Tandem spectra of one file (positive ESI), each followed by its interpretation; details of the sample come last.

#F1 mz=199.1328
81.0686|13
85.0688|10
93.0741|11
97.0635|13
99.0805|64 (C6H11O+)
106.0641|10
107.0863|14 (C8H11+ loss of C3H8O3)
127.0762|9
132.9909|9
137.1338|19
172.0083|11
173.0226|12
173.0477|9
180.0918|9
181.1212|94 (C11H17O2+ loss of H2O)
182.1277|12
188.0557|9
199.1328|100 (precursor)
Assignment: Ion formula C11H19O3+; adduct and structure open. Estimated probability 0.99. It comes off at 3.3 min.

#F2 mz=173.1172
85.0279|14 (C4H5O2+ loss of C5H12O)
91.0550|4 (C7H7+ loss of C2H10O3)
93.0707|7 (C7H9+ loss of C2H8O3)
95.0510|3
95.0846|35 (C7H11+ loss of C2H6O3)
99.0434|5 (C5H7O2+ loss of C4H10O)
99.0797|2
101.0615|4
109.1005|20 (C8H13+ loss of CH2O2 + H2O)
113.0561|2
114.0642|2
119.0859|8 (C9H11+ loss of 3 H2O)
127.1138|4
137.0969|10
155.0689|2
155.1068|100 (C9H15O2+ loss of H2O)
156.1092|8
161.0642|3
Assignment: C9H17O3+; most likely C9H16O3 as [M+H]+. No structure assigned. Estimated probability 0.96. It comes off at 3.4 min.
Ranked candidates for C9H16O3 [M+H]+: 4-oxononanoic acid, CCCCCC(=O)CCC(=O)O: 0.20 | 6-(2-hydroxybutyl)oxan-2-one, CCC(O)CC1CCCC(=O)O1: 0.06 | other: 0.74

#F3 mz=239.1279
77.0380|4
105.0330|65 (C7H5O+)
106.0367|6
163.0753|100 (C10H11O2+ loss of C3H8O2)
164.0784|11
Assignment: C13H19O4+; most likely C13H18O4 as [M+H]+. No structure assigned. Class: Benzene and substituted derivatives. Estimated probability 1.00. It comes off at 3.5 min.
Ranked candidates for C13H18O4 [M+H]+: 1-(2-hydroxypropoxy)propan-2-yl benzoate, CC(O)COCC(C)OC(=O)c1ccccc1: 0.30 | 3-(3-hydroxypropoxy)propyl benzoate, O=C(OCCCOCCCO)c1ccccc1: 0.12 | 2-(2-hydroxypropoxy)propyl benzoate, CC(O)COC(C)COC(=O)c1ccccc1: 0.06 | 1-(1-hydroxypropan-2-yloxy)propan-2-yl benzoate, CC(CO)OCC(C)OC(=O)c1ccccc1: 0.06 | 2-(1-hydroxypropan-2-yloxy)propyl benzoate, CC(CO)OC(C)COC(=O)c1ccccc1: 0.03 | other: 0.43

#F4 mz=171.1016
81.0699|18 (C6H9+ loss of C3H6O3)
83.0112|9
83.0482|22 (C5H7O+ loss of C4H8O2)
85.0639|28 (C5H9O+ loss of C4H6O2)
91.0535|7 (C7H7+ loss of C2H8O3)
93.0357|9
93.0693|18 (C7H9+ loss of C2H6O3)
99.0419|28
101.0223|54 (C4H5O3+ loss of C5H10)
105.0692|7 (C8H9+ loss of CH6O3)
107.0860|41 (C8H11+ loss of CH2O2 + H2O)
111.0437|64 (C6H7O2+ loss of C3H8O)
115.0364|12
117.0680|7
125.0958|31 (C8H13O+ loss of CH2O2)
131.1069|8
135.0818|15
171.1003|100 (precursor)
Assignment: C9H15O3+; most likely C9H14O3 as [M+H]+. No structure assigned. Estimated probability 0.91. It comes off at 3.6 min.

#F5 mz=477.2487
79.0524|1
105.0332|31 (C7H5O+)
106.0359|3
117.0904|23 (C6H13O2+)
123.0423|2
163.0754|100 (C10H11O2+)
164.0797|8
165.0805|2
227.0576|1
239.1280|21 (C13H19O4+)
240.1334|2
261.1128|2
Assignment: Ion formula C26H37O8+; adduct and structure open. Class: Benzene and substituted derivatives. Estimated probability 0.99. It comes off at 3.6 min.
Ranked candidates for C13H18O4 [2M+H]+: 1-(2-hydroxypropoxy)propan-2-yl benzoate, CC(O)COCC(C)OC(=O)c1ccccc1: 0.30 | 3-(3-hydroxypropoxy)propyl benzoate, O=C(OCCCOCCCO)c1ccccc1: 0.12 | 1-(1-hydroxypropan-2-yloxy)propan-2-yl benzoate, CC(CO)OCC(C)OC(=O)c1ccccc1: 0.08 | 2-(2-hydroxypropoxy)propyl benzoate, CC(O)COC(C)COC(=O)c1ccccc1: 0.07 | other: 0.43

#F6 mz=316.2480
77.0380|2
81.0691|1
84.9416|1
85.0277|67 (C4H5O2+)
86.0318|3
95.0835|1
105.0323|6 (C7H5O+)
106.0354|1
144.1013|3 (C7H14NO2+)
149.0595|36 (C9H9O2+)
149.1333|1
150.0622|4
153.1262|1
155.1439|3
257.1749|21 (C14H25O4+ loss of C3H9N)
258.1777|1
259.1752|1
316.2481|100 (precursor)
Assignment: [M+H]+ of CAR 10:0, C17H33NO4 (rule-based lipid annotation). It comes off at 3.6 min.

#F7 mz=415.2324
83.0498|7 (C5H7O+)
83.0828|12
97.1006|51 (C7H13+)
105.0691|7 (C8H9+)
107.0846|11 (C8H11+)
125.0959|51 (C8H13O+)
131.0854|8 (C10H11+)
145.1020|8
149.0603|8 (C9H9O2+)
171.1019|31 (C9H15O3+)
175.1145|9
189.1113|60 (C9H17O4+)
190.1169|7
227.1270|43 (C12H19O4+)
228.1234|8
397.2224|10 (C21H33O7+ loss of H2O)
413.3023|7
415.2314|100 (precursor)
Assignment: Ion formula C21H35O8+; adduct and structure open. Estimated probability 0.96. It comes off at 3.7 min.

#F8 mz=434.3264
120.0793|3
132.0786|2
174.1292|2
188.1427|2 (C13H18N+)
230.1534|4 (C15H20NO+)
235.1535|2
244.1672|5
248.1657|3
262.1781|3
288.2196|2
290.2169|2
398.3034|3 (C26H40NO2+ loss of 2 H2O)
399.2986|2
416.3160|19 (C26H42NO3+ loss of H2O)
417.3192|5
432.2736|2
432.3131|2
434.3273|100 (precursor)
Assignment: Ion formula C26H44NO4+; adduct and structure open. Estimated probability 0.96. It comes off at 3.8 min.

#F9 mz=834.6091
171.1184|4
199.1465|5
213.1622|9
239.1786|4
245.1527|5 (C16H21O2+)
355.2631|100 (C24H35O2+)
356.2660|24
357.2699|4
373.2750|46 (C27H35N+•)
374.2758|10
391.2845|6 (C24H39O4+)
426.3224|44
427.3233|11
431.2762|21
632.9171|4
799.5742|4
817.5746|9
818.5839|7
Assignment: Ion formula C48H84NO10+; adduct and structure open. Class: Steroids and steroid derivatives. Estimated probability 0.97. It comes off at 3.9 min.

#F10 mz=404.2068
79.0537|7 (C6H7+)
83.0486|4
87.0428|3
91.0563|3
93.0700|16 (C7H9+)
105.0698|100 (C8H9+)
106.0732|7
107.0874|3
111.0472|3
119.0457|3
121.0638|39 (C8H9O+)
147.0648|11 (C6H11O4+)
163.0457|3
232.0725|3
267.1255|10 (C17H17NO2+•)
365.1613|4
384.1831|3
387.1855|6
Assignment: C22H30NO6+; most likely C22H26O6 as [M+NH4]+. No structure assigned. Estimated probability 0.94. It comes off at 4.1 min.
Ranked candidates for C22H26O6 [M+NH4]+: Cc1ccc(C2OC3COC(c4ccc(C)cc4)OC3C(C(O)CO)O2)cc1: 0.46 | Cc1ccc(C2OCC(C(O)C(O)C3COC(c4ccc(C)cc4)O3)O2)cc1: 0.08 | Cc1ccccc1C1OC2COC(c3ccccc3C)OC2C(C(O)CO)O1: 0.05 | Cc1ccc(C2OCC(C3OC(c4ccc(C)cc4)OC3C(O)CO)O2)cc1: 0.05 | other: 0.36

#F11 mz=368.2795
79.0555|4
81.0688|7 (C6H9+)
83.0860|4 (C6H11+)
85.0275|52 (C4H5O2+)
91.0536|5 (C7H7+)
109.0998|7
123.1156|8 (C9H15+)
144.1064|4
147.1167|7 (C11H15+)
159.1156|5 (C12H15+)
163.1504|6
175.1394|5
189.1691|10
277.2120|4
309.2068|4
366.1450|7
366.2402|4
368.2806|100 (precursor)
Assignment: Ion formula C21H38NO4+; adduct and structure open. Class: Fatty Acyls. Estimated probability 0.99. It comes off at 4.1 min.

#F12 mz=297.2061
81.0680|15
83.0471|14
83.0843|21
95.0861|24 (C7H11+)
97.0643|43 (C6H9O+)
97.1013|12 (C7H13+)
99.0775|16
107.0847|30 (C8H11+)
121.0988|12
127.1113|28 (C8H15O+)
135.1146|18
139.0744|12 (C8H11O2+)
155.1068|14 (C9H15O2+)
233.2283|27
251.2020|36
261.2244|13
279.1952|100 (C17H27O3+ loss of H2O)
279.2335|24
Assignment: Ion formula C17H29O4+; adduct and structure open. Estimated probability 0.98. It comes off at 4.2 min.
Ranked candidates for C17H28O4 [M+H]+: 10-Deoxymethynolide, CCC1OC(=O)C(C)C(O)C(C)CC(C)C(=O)C=CC1C: 0.15 | other: 0.85

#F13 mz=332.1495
77.0394|14 (C6H5+)
79.0527|8
81.0688|8 (C6H9+)
91.0552|4
95.0823|5
105.0339|19 (C7H5O+)
107.0394|4
121.0993|5
149.0597|100 (C9H9O2+)
150.0656|11
158.0569|4
218.1461|5
275.1596|4
277.2133|6
313.1926|6
314.2275|4
325.1396|4
330.2027|15
Assignment: Ion formula C18H22NO5+; adduct and structure open. Estimated probability 0.91. It comes off at 4.4 min.

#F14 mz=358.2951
81.0691|1
85.0278|57 (C4H5O2+)
86.0306|2
102.0909|1
105.0340|1
105.0694|1
113.0964|1
144.1024|2
163.0760|4
174.1241|1
197.1891|3 (C13H25O+)
198.1923|1
215.1998|2
263.1260|1
299.2228|24
300.2274|3
301.2239|1
358.2956|100 (precursor)
Assignment: [M+H]+ of CAR 13:0, C20H39NO4 (rule-based lipid annotation). It comes off at 4.4 min.

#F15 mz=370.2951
85.0279|62 (C4H5O2+)
97.1003|3 (C7H13+)
121.0982|3
133.1007|3 (C10H13+)
135.1172|3 (C10H15+)
144.1039|5
145.0955|4
149.0925|2
191.1792|4 (C14H23+)
209.1902|4 (C14H25O+)
261.1866|4
303.1943|3
311.2232|18
312.2406|3
355.2646|11
368.2461|3
368.2709|3
370.2957|100 (precursor)
Assignment: Ion formula C21H40NO4+; adduct and structure open. Estimated probability 1.00. It comes off at 4.5 min.

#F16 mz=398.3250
79.0567|3
85.0279|44 (C4H5O2+)
86.0310|3
95.0809|2
107.0869|4
109.0998|6
121.1010|4 (C9H13+)
144.1010|6 (C7H14NO2+)
159.1224|2
197.0107|3
245.0767|3
269.1583|3
318.6652|3
339.2526|7 (C20H35O4+ loss of C3H9N)
340.2575|3
379.3224|4
380.2209|2
398.3250|100 (precursor)
Assignment: CAR 16:1, C23H43NO4, [M+H]+; acylcarnitine by its class-specific fragments. It comes off at 5.0 min.

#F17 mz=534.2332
77.0382|3
95.0477|3
95.0832|2
97.1025|2
105.0346|8
106.0355|2
107.0853|2
113.0595|3
149.0592|100 (C9H9O2+)
150.0633|10
166.0893|3
193.0857|16 (C11H13O3+)
194.0936|2
307.1195|9
345.1783|2
351.1451|7
531.3525|2
532.3655|3
Assignment: C27H36NO10+; most likely C27H32O10 as [M+NH4]+. No structure assigned. Estimated probability 0.94. It comes off at 5.1 min.
Ranked candidates for C27H32O10 [M+NH4]+: O=C(CCCC(=O)OCCOCCOC(=O)c1ccccc1)OCCOCCOC(=O)c1ccccc1 (in silico): 0.20 | other: 0.80

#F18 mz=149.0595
77.0383|8 (C6H5+ loss of C3H4O2)
79.0560|5
105.0330|50 (C7H5O+ loss of C2H4O)
108.9164|5
109.1010|3
126.9589|3
149.0596|100 (precursor)
Assignment: Ion formula C9H9O2+; adduct and structure open. Estimated probability 1.00. It comes off at 5.3 min.
Ranked candidates: 2-Hydroxyethyl benzoate, O=C(OCCO)c1ccccc1 as [M+H-H2O]+: 0.21 | 2-phenyl-1,3-dioxolan-2-ol, OC1(c2ccccc2)OCCO1 as [M+H-H2O]+: 0.06 | Vinyl benzoate, C=COC(=O)c1ccccc1 as [M+H]+: 0.06 | Cinnamic acid, O=C(O)C=Cc1ccccc1 as [M+H]+: 0.04 | other: 0.63

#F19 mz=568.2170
77.0380|3
105.0331|20 (C7H5O+)
106.0364|2
133.0860|3
149.0599|100 (C9H9O2+)
150.0631|12
151.0635|2
193.0860|39 (C11H13O3+)
194.0925|3
199.1810|2
227.1791|2
233.0755|2
295.0727|2
341.1039|5
385.1322|2
453.3445|3
565.3054|2
565.3411|4
Assignment: C30H34NO10+; most likely C30H30O10 as [M+NH4]+. No structure assigned. Estimated probability 0.96. It comes off at 5.4 min.
Ranked candidates for C30H30O10 [M+NH4]+: O=C(OCCOCCOC(=O)c1ccccc1C(=O)OCCOCCOC(=O)c1ccccc1)c1ccccc1 (in silico): 0.19 | other: 0.81

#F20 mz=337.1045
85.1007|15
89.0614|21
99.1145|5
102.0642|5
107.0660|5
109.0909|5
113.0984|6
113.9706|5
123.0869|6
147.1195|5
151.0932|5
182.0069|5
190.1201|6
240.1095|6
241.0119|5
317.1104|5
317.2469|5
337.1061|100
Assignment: Unassigned. It comes off at 5.8 min.

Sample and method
Species: Homo sapiens
MS platform: maXis
Clinical group: vaginal birth
Extract: 90% EtOH
Material: stool
Treatment: antibiotic use within <6 months
Dataset: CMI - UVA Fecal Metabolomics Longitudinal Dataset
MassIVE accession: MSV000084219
